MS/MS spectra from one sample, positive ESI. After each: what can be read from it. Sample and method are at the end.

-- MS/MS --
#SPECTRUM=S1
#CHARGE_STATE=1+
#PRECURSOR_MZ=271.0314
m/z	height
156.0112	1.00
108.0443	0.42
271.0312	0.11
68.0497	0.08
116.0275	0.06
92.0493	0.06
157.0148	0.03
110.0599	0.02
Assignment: Neutral formula C9H10N4O2S2 ([M+H]+); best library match sulfamethizole, SMILES Cc1nnc(NS(=O)(=O)c2ccc(N)cc2)s1. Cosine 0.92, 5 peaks. tR 2.5 min.
Peak assignments: 92.0493: C6H6N+ (piece *c1ccc(N)cc1) | 108.0443: C6H6NO+ (C3H5N3OS2 lost) | 110.0599: C6H8NO+ (C3H3N3OS2 lost) | 116.0275: C3H6N3S+ (C6H5NO2S lost) | 156.0112: C6H6NO2S+ (piece *S(=O)(=O)c1ccc(N)cc1) | 271.0312: C9H11N4O2S2+ precursor

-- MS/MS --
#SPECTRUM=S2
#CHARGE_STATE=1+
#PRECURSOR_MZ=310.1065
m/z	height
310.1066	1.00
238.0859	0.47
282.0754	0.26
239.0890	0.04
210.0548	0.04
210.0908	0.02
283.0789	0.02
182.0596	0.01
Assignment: Best ion formula, uncertain: C18H16NO4+. tR 2.6 min.
Peak assignments: 210.0548: C13H8NO2+ (C5H8O2 lost) | 238.0859: C15H12NO2+ (C3H4O2 lost) | 282.0754: C16H12NO4+ (C2H4 lost) | 310.1066: C18H16NO4+ precursor

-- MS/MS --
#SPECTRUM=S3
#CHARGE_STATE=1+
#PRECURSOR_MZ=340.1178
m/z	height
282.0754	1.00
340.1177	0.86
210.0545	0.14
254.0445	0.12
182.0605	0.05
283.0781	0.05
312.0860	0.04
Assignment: Best ion formula, uncertain: C19H18NO5+. tR 2.9 min.
Peak assignments: 182.0605: C12H8NO+ (C7H10O4 lost) | 210.0545: C13H8NO2+ (C6H10O3 lost) | 254.0445: C14H8NO4+ (C5H10O lost) | 282.0754: C16H12NO4+ (C3H6O lost) | 340.1177: C19H18NO5+ precursor

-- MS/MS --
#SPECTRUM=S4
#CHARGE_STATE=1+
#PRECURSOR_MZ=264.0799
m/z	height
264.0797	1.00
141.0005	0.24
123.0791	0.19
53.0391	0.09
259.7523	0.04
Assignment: Likely formula C12H13N3O2S ([M+H]+, ion C12H14N3O2S+). Class: Benzene and substituted derivatives. tR 3.3 min.
Peak assignments: 53.0391: C4H5+ | 123.0791: C6H9N3+• | 141.0005: C6H5O2S+ (C6H9N3 lost) | 264.0797: C12H14N3O2S+ precursor
Ranked candidates for C12H13N3O2S [M+H]+: 0.39 N-(4,6-dimethylpyrimidin-2-yl)benzenesulfonamide, Cc1cc(C)nc(NS(=O)(=O)c2ccccc2)n1 | 0.61 other

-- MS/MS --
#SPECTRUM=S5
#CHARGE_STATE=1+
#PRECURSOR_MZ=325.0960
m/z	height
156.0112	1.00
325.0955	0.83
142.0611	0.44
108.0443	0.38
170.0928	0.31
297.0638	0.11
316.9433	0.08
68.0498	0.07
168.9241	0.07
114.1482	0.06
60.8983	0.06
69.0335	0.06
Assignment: Likely formula C13H16N4O4S ([M+H]+, ion C13H17N4O4S+). Class: Benzene and substituted derivatives. tR 4.1 min.
Peak assignments: 68.0498: C4H6N+ | 69.0335: C4H5O+ | 108.0443: C6H6NO+ | 142.0611: C5H8N3O2+ (C8H9NO2S lost) | 156.0112: C6H6NO2S+ (C7H11N3O2 lost) | 170.0928: C7H12N3O2+ (C6H5NO2S lost) | 297.0638: C11H13N4O4S+ (C2H4 lost) | 325.0955: C13H17N4O4S+ precursor
Ranked candidates for C13H16N4O4S [M+H]+: 0.09 CCOc1nc(NS(=O)(=O)c2ccc(N)cc2)cc(OC)n1 (in silico) | 0.05 CCOc1cc(NS(=O)(=O)c2ccc(N)cc2)nc(OC)n1 (in silico) | 0.03 CCOc1cc(OC)nc(NS(=O)(=O)c2ccc(N)cc2)n1 (in silico) | 0.83 other

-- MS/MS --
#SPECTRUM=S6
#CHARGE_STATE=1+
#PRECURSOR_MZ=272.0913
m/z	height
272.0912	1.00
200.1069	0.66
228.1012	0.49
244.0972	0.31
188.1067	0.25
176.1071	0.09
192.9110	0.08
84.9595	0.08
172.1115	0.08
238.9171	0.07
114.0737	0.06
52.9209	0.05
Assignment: Best ion formula, uncertain: C15H14NO4+. tR 4.2 min.
Peak assignments: 172.1115: C12H14N+ (C3O4 lost) | 188.1067: C12H14NO+ (C3O3 lost) | 200.1069: C13H14NO+ (C2O3 lost) | 228.1012: C14H14NO2+ (CO2 lost) | 244.0972: C14H14NO3+ (CO lost) | 272.0912: C15H14NO4+ precursor

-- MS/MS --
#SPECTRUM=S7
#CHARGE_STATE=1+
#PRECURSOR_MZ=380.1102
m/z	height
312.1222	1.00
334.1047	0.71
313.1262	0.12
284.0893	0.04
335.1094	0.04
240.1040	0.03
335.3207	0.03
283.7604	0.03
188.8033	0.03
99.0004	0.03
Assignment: The ion is C19H19NNaO6+. Another ion of the same compound would help confirm this. tR 4.3 min.
Peak assignments: 284.0893: C14H15NNaO4+ (C5H4O2 lost) | 312.1222: C18H18NO4+ (CHNaO2 lost) | 334.1047: C18H17NNaO4+ (CH2O2 lost)

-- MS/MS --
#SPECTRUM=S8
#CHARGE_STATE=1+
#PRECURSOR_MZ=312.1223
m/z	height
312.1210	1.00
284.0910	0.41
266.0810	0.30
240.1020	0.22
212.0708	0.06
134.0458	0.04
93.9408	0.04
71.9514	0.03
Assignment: The ion is C18H18NO4+. tR 4.3 min.
Peak assignments: 212.0708: C13H10NO2+ (C5H8O2 lost) | 240.1020: C15H14NO2+ (C3H4O2 lost) | 266.0810: C16H12NO3+ (C2H6O lost) | 284.0910: C16H14NO4+ (C2H4 lost) | 312.1210: C18H18NO4+ precursor

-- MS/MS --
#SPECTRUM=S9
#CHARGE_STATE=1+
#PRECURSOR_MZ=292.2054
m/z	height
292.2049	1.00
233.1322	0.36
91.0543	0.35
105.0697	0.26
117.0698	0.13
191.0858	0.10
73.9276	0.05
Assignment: The ion is C21H26N+. Class: Dibenzocycloheptenes. tR 4.6 min.
Peak assignments: 91.0543: C7H7+ | 105.0697: C8H9+ (C13H17N lost) | 117.0698: C9H9+ (C12H17N lost) | 191.0858: C15H11+ (C6H15N lost) | 233.1322: C18H17+ (C3H9N lost) | 292.2049: C21H26N+ precursor

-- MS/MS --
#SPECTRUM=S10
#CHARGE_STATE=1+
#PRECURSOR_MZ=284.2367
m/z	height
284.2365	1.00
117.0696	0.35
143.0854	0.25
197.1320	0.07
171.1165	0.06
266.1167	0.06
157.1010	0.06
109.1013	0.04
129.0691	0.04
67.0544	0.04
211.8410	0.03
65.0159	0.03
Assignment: The ion is C20H30N+. tR 5.1 min.
Peak assignments: 67.0544: C5H7+ | 109.1013: C8H13+ (C12H17N lost) | 117.0696: C9H9+ (C11H21N lost) | 129.0691: C10H9+ (C10H21N lost) | 143.0854: C11H11+ (C9H19N lost) | 157.1010: C12H13+ (C8H17N lost) | 171.1165: C13H15+ (C7H15N lost) | 197.1320: C15H17+ (C5H13N lost) | 284.2365: C20H30N+ precursor

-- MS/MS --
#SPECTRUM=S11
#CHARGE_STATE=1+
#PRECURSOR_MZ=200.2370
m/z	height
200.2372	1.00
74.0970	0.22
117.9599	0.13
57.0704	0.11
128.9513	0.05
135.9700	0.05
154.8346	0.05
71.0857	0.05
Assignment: The ion is C13H30N+. Class: Organonitrogen compounds. tR 5.2 min.
Peak assignments: 57.0704: C4H9+ (C9H21N lost) | 71.0857: C5H11+ (C8H19N lost) | 74.0970: C4H12N+ (C9H18 lost) | 200.2372: C13H30N+ precursor

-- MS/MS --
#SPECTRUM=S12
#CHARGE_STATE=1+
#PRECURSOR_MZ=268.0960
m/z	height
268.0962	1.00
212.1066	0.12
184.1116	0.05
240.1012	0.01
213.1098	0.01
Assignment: The ion is C16H14NO3+. Class: Coumarins and derivatives. tR 5.4 min.
Peak assignments: 184.1116: C13H14N+ (C3O3 lost) | 212.1066: C14H14NO+ (C2O2 lost) | 240.1012: C15H14NO2+ (CO lost) | 268.0962: C16H14NO3+ precursor
Ranked candidates for C16H15NO4 [M+H-H2O]+: 0.30 Coumarin 343, O=C(O)c1cc2cc3c4c(c2oc1=O)CCCN4CCC3 | 0.70 other

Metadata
Mass spectrometer: Q Exactive
Study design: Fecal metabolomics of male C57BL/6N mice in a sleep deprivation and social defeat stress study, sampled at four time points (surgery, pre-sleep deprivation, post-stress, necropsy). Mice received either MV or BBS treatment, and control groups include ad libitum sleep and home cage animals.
This injection: run type: standard; method: C18 reverse phase, positive mode, Q Exactive; material: six sulfonamide standard mix
Project: ONR Primary - Stool
